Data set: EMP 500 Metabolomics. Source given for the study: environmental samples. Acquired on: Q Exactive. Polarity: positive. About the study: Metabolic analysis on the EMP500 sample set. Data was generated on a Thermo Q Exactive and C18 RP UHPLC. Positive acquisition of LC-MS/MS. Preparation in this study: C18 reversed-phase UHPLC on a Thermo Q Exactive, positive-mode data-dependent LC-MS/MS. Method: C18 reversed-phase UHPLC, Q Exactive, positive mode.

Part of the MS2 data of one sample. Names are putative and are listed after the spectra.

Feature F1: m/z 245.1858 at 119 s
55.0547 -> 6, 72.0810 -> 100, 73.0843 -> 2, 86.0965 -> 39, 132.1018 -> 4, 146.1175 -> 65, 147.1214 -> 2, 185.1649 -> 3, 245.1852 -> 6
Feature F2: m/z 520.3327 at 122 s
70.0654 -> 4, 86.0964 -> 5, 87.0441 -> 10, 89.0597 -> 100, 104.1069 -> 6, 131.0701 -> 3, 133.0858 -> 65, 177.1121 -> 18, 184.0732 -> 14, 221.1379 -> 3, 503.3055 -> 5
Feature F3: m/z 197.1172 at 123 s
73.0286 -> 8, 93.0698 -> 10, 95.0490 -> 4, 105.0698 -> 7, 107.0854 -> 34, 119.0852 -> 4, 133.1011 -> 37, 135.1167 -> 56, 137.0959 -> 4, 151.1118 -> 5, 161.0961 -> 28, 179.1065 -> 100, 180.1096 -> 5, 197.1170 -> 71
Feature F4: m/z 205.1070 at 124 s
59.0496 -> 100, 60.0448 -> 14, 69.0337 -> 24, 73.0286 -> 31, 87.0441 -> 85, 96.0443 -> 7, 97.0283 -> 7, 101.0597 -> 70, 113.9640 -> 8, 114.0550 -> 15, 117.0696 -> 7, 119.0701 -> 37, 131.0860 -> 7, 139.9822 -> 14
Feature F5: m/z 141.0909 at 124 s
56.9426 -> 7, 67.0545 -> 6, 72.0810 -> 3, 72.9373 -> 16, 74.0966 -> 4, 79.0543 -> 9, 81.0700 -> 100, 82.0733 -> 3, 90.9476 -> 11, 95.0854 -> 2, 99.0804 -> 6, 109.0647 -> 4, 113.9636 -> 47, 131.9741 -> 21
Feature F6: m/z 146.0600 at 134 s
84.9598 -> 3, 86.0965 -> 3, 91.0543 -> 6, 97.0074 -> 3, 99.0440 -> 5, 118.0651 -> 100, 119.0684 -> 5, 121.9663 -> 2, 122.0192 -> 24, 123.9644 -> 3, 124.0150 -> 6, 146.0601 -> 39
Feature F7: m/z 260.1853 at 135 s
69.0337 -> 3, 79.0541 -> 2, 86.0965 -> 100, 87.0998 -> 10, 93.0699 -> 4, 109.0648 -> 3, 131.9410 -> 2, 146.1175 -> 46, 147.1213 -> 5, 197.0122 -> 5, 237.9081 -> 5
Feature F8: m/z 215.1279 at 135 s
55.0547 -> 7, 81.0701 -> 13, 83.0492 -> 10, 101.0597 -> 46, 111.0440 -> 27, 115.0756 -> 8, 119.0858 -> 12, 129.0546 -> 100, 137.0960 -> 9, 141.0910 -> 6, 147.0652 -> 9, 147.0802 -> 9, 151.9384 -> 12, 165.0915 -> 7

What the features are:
F1 (245.1858): Likely formula C12H24N2O3 ([M+H]+, ion C12H25N2O3+).
F2 (520.3327): Fragments: 133.0858 C6H13O3+, 89.0597 C4H9O2+. The ion is C22H50NO12+. Estimated probability 0.98.
F3 (197.1172): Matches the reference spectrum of Loliolide. Formula C11H16O3, ion [M+H]+, structure CC1(C)CC(O)CC2(C)OC(=O)C=C12.
F4 (205.1070): Likely formula C9H16O5 ([M+H]+, ion C9H17O5+).
Ranked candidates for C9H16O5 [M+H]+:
0.11 [(2R)-4-methoxy-4-oxobutan-2-yl] (3R)-3-hydroxybutanoate, COC(=O)CC(C)OC(=O)CC(C)O (in silico)
0.89 none of these
F5 (141.0909): The ion is C8H13O2+.
F6 (146.0600): Assigned ions: 118.0651 C8H8N+, 91.0543 C7H7+. The ion is C9H8NO+. Class: Indoles and derivatives. Estimated probability 1.00.
F7 (260.1853): The ion is C13H26NO4+. Class: Carboxylic acids and derivatives.
F8 (215.1279): Fragment formulas: 129.0546 C6H9O3+, 119.0858 C9H11+, 111.0440 C6H7O2+, 101.0597 C5H9O2+, 83.0492 C5H7O+, 81.0701 C6H9+. Likely formula C11H18O4 ([M+H]+, ion C11H19O4+). Estimated probability 0.93.
